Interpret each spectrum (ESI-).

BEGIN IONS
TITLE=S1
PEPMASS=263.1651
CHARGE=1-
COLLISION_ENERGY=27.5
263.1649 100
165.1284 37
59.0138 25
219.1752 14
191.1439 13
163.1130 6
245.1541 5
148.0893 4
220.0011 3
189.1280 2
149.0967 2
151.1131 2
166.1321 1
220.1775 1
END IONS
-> Likely formula C16H24O3 ([M-H]-, ion C16H23O3-).
Possible structures for C16H24O3 [M-H]- (probability): 0.32 dinor-OPDA, CCC=CCC1C(=O)C=CC1CCCCCC(=O)O; 0.17 7-(2-butyl-5-oxocyclopent-3-en-1-ylidene)heptanoic acid, CCCCC1C=CC(=O)C1=CCCCCCC(=O)O; 0.51 other
Assigned peaks: 263.1649: C16H23O3- (precursor); 219.1752: C15H23O- loss of CO2; 191.1439: C13H19O- loss of C3H4O2; 189.1280: C13H17O- loss of C3H6O2; 165.1284: C11H17O- loss of C5H6O2; 163.1130: C11H15O-; 151.1131: C10H15O-; 149.0967: C10H13O-; 59.0138: C2H3O2-

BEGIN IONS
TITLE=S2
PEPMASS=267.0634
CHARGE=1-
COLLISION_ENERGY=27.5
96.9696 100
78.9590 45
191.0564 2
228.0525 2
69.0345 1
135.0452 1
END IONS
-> Likely formula C9H17O7P ([M-H]-, ion C9H16O7P-).
Assigned peaks: 96.9696: H2O4P-; 78.9590: O3P-

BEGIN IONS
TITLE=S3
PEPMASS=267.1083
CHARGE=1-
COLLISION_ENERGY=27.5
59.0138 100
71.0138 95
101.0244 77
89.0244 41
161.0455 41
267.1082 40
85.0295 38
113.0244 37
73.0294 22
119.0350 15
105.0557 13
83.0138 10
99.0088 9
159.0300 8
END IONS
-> Composition C10H19O8-; not identified further.
Assigned peaks: 267.1082: C10H19O8- (precursor); 161.0455: C6H9O5-; 119.0350: C4H7O4-; 113.0244: C5H5O3-; 105.0557: C4H9O3-; 101.0244: C4H5O3-; 99.0088: C4H3O3-; 89.0244: C3H5O3-; 85.0295: C4H5O2-; 83.0138: C4H3O2-; 73.0294: C3H5O2-; 71.0138: C3H3O2-; 59.0138: C2H3O2-

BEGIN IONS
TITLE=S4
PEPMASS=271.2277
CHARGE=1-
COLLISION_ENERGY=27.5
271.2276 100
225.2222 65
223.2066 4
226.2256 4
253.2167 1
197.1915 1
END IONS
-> Composition C16H31O3-; not identified further.
Assigned peaks: 271.2276: C16H31O3- (precursor); 225.2222: C15H29O- loss of CH2O2; 223.2066: C15H27O- loss of CH4O2

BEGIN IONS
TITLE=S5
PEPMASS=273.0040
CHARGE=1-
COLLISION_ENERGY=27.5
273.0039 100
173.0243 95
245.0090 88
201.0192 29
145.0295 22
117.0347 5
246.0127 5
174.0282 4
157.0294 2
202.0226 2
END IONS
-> Likely formula C13H6O7 ([M-H]-, ion C13H5O7-).

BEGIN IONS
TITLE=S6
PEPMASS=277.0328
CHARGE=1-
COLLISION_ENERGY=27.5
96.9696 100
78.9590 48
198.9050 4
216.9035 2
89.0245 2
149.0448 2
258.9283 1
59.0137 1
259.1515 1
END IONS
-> Best ion formula, uncertain: C6H14O10P-.
Possible structures (probability): 0.21 Xylitol 5-phosphate, O=P(O)(O)OCC(O)C(O)C(O)CO as [M+HCOO]-; 0.04 O=P(O)(O)OC(O)C(O)C(O)C(O)C(O)CO as [M-H]-; 0.75 other
Assigned peaks: 96.9696: H2O4P-; 78.9590: O3P-

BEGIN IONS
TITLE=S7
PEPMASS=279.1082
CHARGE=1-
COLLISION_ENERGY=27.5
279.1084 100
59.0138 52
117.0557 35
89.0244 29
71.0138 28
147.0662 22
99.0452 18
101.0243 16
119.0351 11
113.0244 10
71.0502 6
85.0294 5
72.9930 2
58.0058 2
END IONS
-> Likely formula C11H20O8 ([M-H]-, ion C11H19O8-).
Assigned peaks: 279.1084: C11H19O8- (precursor); 147.0662: C6H11O4-; 119.0351: C4H7O4-; 117.0557: C5H9O3-; 113.0244: C5H5O3-; 101.0243: C4H5O3-; 99.0452: C5H7O2-; 89.0244: C3H5O3-; 85.0294: C4H5O2-; 72.9930: C2HO3-; 71.0502: C4H7O-; 71.0138: C3H3O2-; 59.0138: C2H3O2-

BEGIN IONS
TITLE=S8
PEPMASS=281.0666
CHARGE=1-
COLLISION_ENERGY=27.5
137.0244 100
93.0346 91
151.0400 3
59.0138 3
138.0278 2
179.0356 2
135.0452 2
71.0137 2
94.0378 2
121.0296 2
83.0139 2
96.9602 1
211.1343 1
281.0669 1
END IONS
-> Likely formula C13H14O7 ([M-H]-, ion C13H13O7-).
Assigned peaks: 281.0669: C13H13O7- (precursor); 137.0244: C7H5O3-; 93.0346: C6H5O-

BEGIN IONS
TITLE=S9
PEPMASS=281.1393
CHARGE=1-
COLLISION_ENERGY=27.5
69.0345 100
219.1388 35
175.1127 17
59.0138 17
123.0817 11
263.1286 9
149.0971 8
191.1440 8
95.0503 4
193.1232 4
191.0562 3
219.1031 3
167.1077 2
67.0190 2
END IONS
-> Likely formula C15H22O5 ([M-H]-, ion C15H21O5-). Likely class: Prenol lipids.
Assigned peaks: 263.1286: C15H19O4- loss of H2O; 219.1388: C14H19O2- loss of CH2O3; 191.1440: C13H19O- loss of C2H2O4; 175.1127: C12H15O-; 149.0971: C10H13O-; 123.0817: C8H11O-; 95.0503: C6H7O-; 69.0345: C4H5O-; 59.0138: C2H3O2-

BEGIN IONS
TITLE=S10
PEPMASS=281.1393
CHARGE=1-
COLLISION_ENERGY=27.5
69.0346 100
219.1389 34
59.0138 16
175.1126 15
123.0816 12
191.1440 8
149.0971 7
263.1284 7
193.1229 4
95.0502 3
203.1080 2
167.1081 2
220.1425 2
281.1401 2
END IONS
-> Likely formula C15H22O5 ([M-H]-, ion C15H21O5-).
Assigned peaks: 281.1401: C15H21O5- (precursor); 263.1284: C15H19O4- loss of H2O; 219.1389: C14H19O2- loss of CH2O3; 191.1440: C13H19O- loss of C2H2O4; 175.1126: C12H15O-; 149.0971: C10H13O-; 123.0816: C8H11O-; 69.0346: C4H5O-; 59.0138: C2H3O2-

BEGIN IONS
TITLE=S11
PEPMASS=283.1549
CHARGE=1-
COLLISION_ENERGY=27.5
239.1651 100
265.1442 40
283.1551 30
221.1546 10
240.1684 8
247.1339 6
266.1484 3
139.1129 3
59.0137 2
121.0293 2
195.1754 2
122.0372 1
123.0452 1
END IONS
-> Likely formula C15H24O5 ([M-H]-, ion C15H23O5-).
Possible structures for C15H24O5 [M-H]- (probability): 0.29 Dayaolingzhilactone A, CC1=C(C)C(O)(CCCCCCCCC(=O)O)OC1=O; 0.17 CC1CCC2(C(C)C(=O)O)OC2C(C)C1CCC(=O)O; 0.54 other
Assigned peaks: 283.1551: C15H23O5- (precursor); 265.1442: C15H21O4- loss of H2O; 247.1339: C15H19O3- loss of 2 H2O; 239.1651: C14H23O3- loss of CO2; 221.1546: C14H21O2- loss of CH2O3

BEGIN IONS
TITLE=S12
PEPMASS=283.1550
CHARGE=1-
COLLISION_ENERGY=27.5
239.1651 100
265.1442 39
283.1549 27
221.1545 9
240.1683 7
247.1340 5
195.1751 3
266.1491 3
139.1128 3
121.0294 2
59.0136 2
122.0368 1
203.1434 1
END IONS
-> Likely formula C15H24O5 ([M-H]-, ion C15H23O5-).
Possible structures for C15H24O5 [M-H]- (probability): 0.29 Dayaolingzhilactone A, CC1=C(C)C(O)(CCCCCCCCC(=O)O)OC1=O; 0.17 CC1CCC2(C(C)C(=O)O)OC2C(C)C1CCC(=O)O; 0.54 other
Assigned peaks: 283.1549: C15H23O5- (precursor); 265.1442: C15H21O4- loss of H2O; 247.1340: C15H19O3- loss of 2 H2O; 239.1651: C14H23O3- loss of CO2; 221.1545: C14H21O2- loss of CH2O3

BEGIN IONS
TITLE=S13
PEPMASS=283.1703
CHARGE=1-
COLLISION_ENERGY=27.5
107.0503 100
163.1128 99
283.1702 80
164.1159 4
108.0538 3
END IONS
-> Likely formula C19H24O2 ([M-H]-, ion C19H23O2-). Likely class: Benzene and substituted derivatives.
Possible structures for C19H24O2 [M-H]- (probability): 0.47 Cc1ccc(O)c(Cc2cc(C)cc(C(C)(C)C)c2O)c1; 0.53 other
Assigned peaks: 283.1702: C19H23O2- (precursor); 163.1128: C11H15O-; 107.0503: C7H7O-

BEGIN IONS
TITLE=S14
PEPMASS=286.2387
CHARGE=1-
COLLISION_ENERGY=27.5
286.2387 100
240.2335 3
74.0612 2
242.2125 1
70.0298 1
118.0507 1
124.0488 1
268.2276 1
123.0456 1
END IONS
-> Composition C16H32NO3-; not identified further.
Assigned peaks: 286.2387: C16H32NO3- (precursor); 242.2125: C14H28NO2- loss of C2H4O; 240.2335: C15H30NO- loss of CH2O2; 123.0456: C7H7O2-; 118.0507: C4H8NO3-; 74.0612: C3H8NO-; 70.0298: C3H4NO-

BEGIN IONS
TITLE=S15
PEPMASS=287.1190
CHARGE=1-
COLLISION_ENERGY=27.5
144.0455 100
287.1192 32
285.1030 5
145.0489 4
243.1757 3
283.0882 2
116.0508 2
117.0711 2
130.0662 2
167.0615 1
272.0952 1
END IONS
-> Likely formula C19H16N2O ([M-H]-, ion C19H15N2O-). Likely class: Indoles and derivatives.
Possible structures for C19H16N2O [M-H]- (probability): 0.22 3,11,12,21-tetrahydro-1H-yohimban-14-one, O=C1c2ccccc2CC2c3[nH]c4ccccc4c3CCN12; 0.09 Cc1[nH]c2ccccc2c1Cc1[nH]c2ccccc2c1C=O (in silico); 0.05 2-[(6-methyl-1H-indol-3-yl)methyl]-1H-indole-3-carbaldehyde, Cc1ccc2c(Cc3[nH]c4ccccc4c3C=O)c[nH]c2c1; 0.64 other
Assigned peaks: 287.1192: C19H15N2O- (precursor); 144.0455: C9H6NO-

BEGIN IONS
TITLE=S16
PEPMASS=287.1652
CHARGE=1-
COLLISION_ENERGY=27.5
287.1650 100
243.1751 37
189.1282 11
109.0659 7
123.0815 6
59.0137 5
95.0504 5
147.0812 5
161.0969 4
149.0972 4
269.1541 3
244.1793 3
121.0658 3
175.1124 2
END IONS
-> Likely formula C18H24O3 ([M-H]-, ion C18H23O3-).
Possible structures for C18H24O3 [M-H]- (probability): 0.30 CCC=CCC1C(=O)C=CC1C=C=CCCCCC(=O)O; 0.70 other
Assigned peaks: 287.1650: C18H23O3- (precursor); 243.1751: C17H23O- loss of CO2; 189.1282: C13H17O- loss of C5H6O2; 175.1124: C12H15O-; 161.0969: C11H13O-; 149.0972: C10H13O-; 147.0812: C10H11O-; 123.0815: C8H11O-; 121.0658: C8H9O-; 109.0659: C7H9O-; 95.0504: C6H7O-; 59.0137: C2H3O2-

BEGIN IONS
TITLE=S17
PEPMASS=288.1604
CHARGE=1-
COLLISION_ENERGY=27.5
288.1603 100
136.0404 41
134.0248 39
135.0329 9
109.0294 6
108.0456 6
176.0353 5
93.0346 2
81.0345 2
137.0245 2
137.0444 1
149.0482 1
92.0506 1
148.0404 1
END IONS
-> Likely formula C17H23NO3 ([M-H]-, ion C17H22NO3-).
Assigned peaks: 288.1603: C17H22NO3- (precursor); 176.0353: C9H6NO3-; 136.0404: C7H6NO2-; 135.0329: C7H5NO2-•; 134.0248: C7H4NO2-; 109.0294: C6H5O2-; 108.0456: C6H6NO-; 93.0346: C6H5O-; 81.0345: C5H5O-

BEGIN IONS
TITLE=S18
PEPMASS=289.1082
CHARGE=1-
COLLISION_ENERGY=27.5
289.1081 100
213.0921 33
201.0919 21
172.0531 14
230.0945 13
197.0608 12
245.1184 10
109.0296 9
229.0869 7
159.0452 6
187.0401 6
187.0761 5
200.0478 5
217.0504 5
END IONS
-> Composition C16H17O5-; not identified further.
Assigned peaks: 289.1081: C16H17O5- (precursor); 245.1184: C15H17O3- loss of CO2; 230.0945: C14H14O3-•; 229.0869: C14H13O3- loss of C2H4O2; 217.0504: C12H9O4- loss of C4H8O; 213.0921: C14H13O2- loss of C2H4O3; 201.0919: C13H13O2- loss of C3H4O3; 200.0478: C12H8O3-•; 197.0608: C13H9O2- loss of C3H8O3; 187.0761: C12H11O2-; 187.0401: C11H7O3-; 172.0531: C11H8O2-•; 159.0452: C10H7O2-; 109.0296: C6H5O2-

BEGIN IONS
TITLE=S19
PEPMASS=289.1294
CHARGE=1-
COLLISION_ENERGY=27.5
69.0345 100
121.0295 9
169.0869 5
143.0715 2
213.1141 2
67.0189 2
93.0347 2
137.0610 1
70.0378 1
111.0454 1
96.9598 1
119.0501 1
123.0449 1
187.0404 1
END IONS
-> Best ion formula, uncertain: C13H21O7-.
Assigned peaks: 169.0869: C9H13O3-; 121.0295: C7H5O2-; 69.0345: C4H5O-

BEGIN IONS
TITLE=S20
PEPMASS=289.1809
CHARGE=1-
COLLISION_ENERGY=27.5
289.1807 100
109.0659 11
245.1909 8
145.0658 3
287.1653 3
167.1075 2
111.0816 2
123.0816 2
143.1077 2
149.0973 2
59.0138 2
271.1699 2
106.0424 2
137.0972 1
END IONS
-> Composition C18H25O3-; not identified further.
Assigned peaks: 289.1807: C18H25O3- (precursor); 271.1699: C18H23O2- loss of H2O; 245.1909: C17H25O- loss of CO2; 167.1075: C10H15O2-; 149.0973: C10H13O-; 145.0658: C10H9O-; 143.1077: C8H15O2-; 137.0972: C9H13O-; 123.0816: C8H11O-; 111.0816: C7H11O-; 109.0659: C7H9O-; 106.0424: C7H6O-•; 59.0138: C2H3O2-

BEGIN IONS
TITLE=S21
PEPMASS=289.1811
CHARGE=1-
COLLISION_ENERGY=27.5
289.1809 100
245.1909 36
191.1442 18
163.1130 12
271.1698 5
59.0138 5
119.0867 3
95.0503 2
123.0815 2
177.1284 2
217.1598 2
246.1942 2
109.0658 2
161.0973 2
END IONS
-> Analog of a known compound (CCCCC=CC=CC1=C(C=CCCCCC(=O)O)CCC1=O); mass difference -26.0157, -C2H2. 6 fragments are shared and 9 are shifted. Likely C18H26O3, observed as [M-H]-. The link is tentative.
Assigned peaks: 289.1809: C18H25O3- (precursor); 245.1909: C17H25O- loss of CO2; 217.1598: C15H21O- loss of C3H4O2; 191.1442: C13H19O- loss of C5H6O2; 177.1284: C12H17O-; 163.1130: C11H15O-; 161.0973: C11H13O-; 109.0658: C7H9O-; 95.0503: C6H7O-; 59.0138: C2H3O2-

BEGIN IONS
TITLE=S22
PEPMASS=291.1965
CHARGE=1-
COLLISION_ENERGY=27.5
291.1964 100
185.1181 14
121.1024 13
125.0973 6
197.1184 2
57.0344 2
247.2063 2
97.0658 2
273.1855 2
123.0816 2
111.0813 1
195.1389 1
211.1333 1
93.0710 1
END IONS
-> Composition C18H27O3-; not identified further.
Assigned peaks: 291.1964: C18H27O3- (precursor); 273.1855: C18H25O2- loss of H2O; 247.2063: C17H27O- loss of CO2; 197.1184: C11H17O3- loss of C7H10; 195.1389: C12H19O2- loss of C6H8O; 185.1181: C10H17O3-; 125.0973: C8H13O-; 123.0816: C8H11O-; 121.1024: C9H13-; 111.0813: C7H11O-; 97.0658: C6H9O-; 93.0710: C7H9-; 57.0344: C3H5O-

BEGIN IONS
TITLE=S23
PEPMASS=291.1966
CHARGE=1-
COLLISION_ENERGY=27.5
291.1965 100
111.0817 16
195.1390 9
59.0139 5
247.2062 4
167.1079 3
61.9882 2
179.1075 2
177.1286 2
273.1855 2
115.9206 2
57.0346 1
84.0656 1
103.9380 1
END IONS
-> Composition C18H27O3-; not identified further.
Assigned peaks: 291.1965: C18H27O3- (precursor); 195.1390: C12H19O2- loss of C6H8O; 179.1075: C11H15O2-; 177.1286: C12H17O-; 167.1079: C10H15O2-; 111.0817: C7H11O-; 59.0139: C2H3O2-; 57.0346: C3H5O-

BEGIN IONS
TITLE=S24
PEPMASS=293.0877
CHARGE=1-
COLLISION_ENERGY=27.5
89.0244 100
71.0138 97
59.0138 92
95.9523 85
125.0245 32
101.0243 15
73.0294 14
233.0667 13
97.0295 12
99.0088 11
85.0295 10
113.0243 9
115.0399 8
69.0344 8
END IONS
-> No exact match. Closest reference: 2-methylidene-4-[(2R,3R,4S,5S,6R)-3,4,5-trihydroxy-6-(hydroxymethyl)oxan-2-yl]oxybutanoic acid, C=C(CCOC1OC(CO)C(O)C(O)C1O)C(=O)O ([M-H]- 277.0929), shifted by +15.9949 (+O). 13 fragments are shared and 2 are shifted. So [M-H]- of C11H18O9. The link is tentative.
Assigned peaks: 115.0399: C5H7O3-; 113.0243: C5H5O3-; 101.0243: C4H5O3-; 99.0088: C4H3O3-; 97.0295: C5H5O2-; 89.0244: C3H5O3-; 85.0295: C4H5O2-; 73.0294: C3H5O2-; 71.0138: C3H3O2-; 59.0138: C2H3O2-

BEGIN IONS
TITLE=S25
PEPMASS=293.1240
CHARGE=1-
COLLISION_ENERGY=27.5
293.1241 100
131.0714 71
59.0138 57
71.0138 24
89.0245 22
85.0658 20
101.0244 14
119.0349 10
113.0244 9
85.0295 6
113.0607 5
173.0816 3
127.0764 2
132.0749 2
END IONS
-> Likely formula C12H22O8 ([M-H]-, ion C12H21O8-).
Assigned peaks: 293.1241: C12H21O8- (precursor); 173.0816: C8H13O4-; 131.0714: C6H11O3-; 119.0349: C4H7O4-; 113.0607: C6H9O2-; 113.0244: C5H5O3-; 101.0244: C4H5O3-; 89.0245: C3H5O3-; 85.0658: C5H9O-; 85.0295: C4H5O2-; 71.0138: C3H3O2-; 59.0138: C2H3O2-

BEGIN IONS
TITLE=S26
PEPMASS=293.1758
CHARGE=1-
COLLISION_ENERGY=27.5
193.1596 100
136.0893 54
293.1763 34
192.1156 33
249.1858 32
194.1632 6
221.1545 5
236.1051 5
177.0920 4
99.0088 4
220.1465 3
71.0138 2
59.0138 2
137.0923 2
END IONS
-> Composition C17H25O4-; not identified further.
Assigned peaks: 293.1763: C17H25O4- (precursor); 249.1858: C16H25O2- loss of CO2; 221.1545: C14H21O2- loss of C3H4O2; 193.1596: C13H21O-; 192.1156: C12H16O2-•; 177.0920: C11H13O2-; 136.0893: C9H12O-•

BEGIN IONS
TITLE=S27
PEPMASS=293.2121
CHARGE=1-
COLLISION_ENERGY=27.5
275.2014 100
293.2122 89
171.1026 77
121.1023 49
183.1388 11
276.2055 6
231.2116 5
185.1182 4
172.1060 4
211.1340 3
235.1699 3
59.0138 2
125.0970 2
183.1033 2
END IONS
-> [M-H]- of FA 18:3;O, C18H30O3; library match, given at the level the spectrum supports. Only the carbons, unsaturation and extra oxygens of the chain are known.
Assigned peaks: 293.2122: C18H29O3- (precursor); 275.2014: C18H27O2- loss of H2O; 231.2116: C17H27- loss of CH2O3; 185.1182: C10H17O3-; 171.1026: C9H15O3-; 121.1023: C9H13-; 59.0138: C2H3O2-

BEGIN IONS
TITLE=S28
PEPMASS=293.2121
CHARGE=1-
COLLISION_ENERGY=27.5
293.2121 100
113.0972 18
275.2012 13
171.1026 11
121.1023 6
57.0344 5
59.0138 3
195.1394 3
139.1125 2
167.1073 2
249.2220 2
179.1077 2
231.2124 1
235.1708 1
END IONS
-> Composition C18H29O3-; not identified further.
Assigned peaks: 293.2121: C18H29O3- (precursor); 275.2012: C18H27O2- loss of H2O; 249.2220: C17H29O- loss of CO2; 235.1708: C15H23O2- loss of C3H6O; 231.2124: C17H27- loss of CH2O3; 195.1394: C12H19O2- loss of C6H10O; 179.1077: C11H15O2-; 171.1026: C9H15O3-; 167.1073: C10H15O2-; 139.1125: C9H15O-; 121.1023: C9H13-; 113.0972: C7H13O-; 59.0138: C2H3O2-; 57.0344: C3H5O-

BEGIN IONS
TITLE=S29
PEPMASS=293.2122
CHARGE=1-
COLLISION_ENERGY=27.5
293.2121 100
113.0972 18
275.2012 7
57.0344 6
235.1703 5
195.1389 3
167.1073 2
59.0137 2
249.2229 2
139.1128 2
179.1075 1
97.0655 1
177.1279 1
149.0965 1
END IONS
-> Level 3: C18H30O3 | [M-H]- | FA 18:3;O or isomer.
Assigned peaks: 293.2121: C18H29O3- (precursor); 275.2012: C18H27O2- loss of H2O; 249.2229: C17H29O- loss of CO2; 195.1389: C12H19O2- loss of C6H10O; 179.1075: C11H15O2-; 177.1279: C12H17O-; 167.1073: C10H15O2-; 139.1128: C9H15O-; 113.0972: C7H13O-; 59.0137: C2H3O2-; 57.0344: C3H5O-

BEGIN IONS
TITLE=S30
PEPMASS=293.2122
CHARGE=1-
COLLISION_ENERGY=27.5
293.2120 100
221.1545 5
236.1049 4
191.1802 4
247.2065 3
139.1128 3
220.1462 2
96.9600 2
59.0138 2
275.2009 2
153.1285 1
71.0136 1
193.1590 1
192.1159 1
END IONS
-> Composition C18H29O3-; not identified further.
Assigned peaks: 293.2120: C18H29O3- (precursor); 247.2065: C17H27O- loss of CH2O2; 221.1545: C14H21O2- loss of C4H8O; 192.1159: C12H16O2-•; 191.1802: C14H23-; 153.1285: C10H17O-; 139.1128: C9H15O-; 71.0136: C3H3O2-; 59.0138: C2H3O2-

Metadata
Source given for the study: Nyssa sinensis
Mass spectrometer: Q Exactive
Data set: Reference metabolome of Nyssa sinensis, several tissues, redundant spectra removed
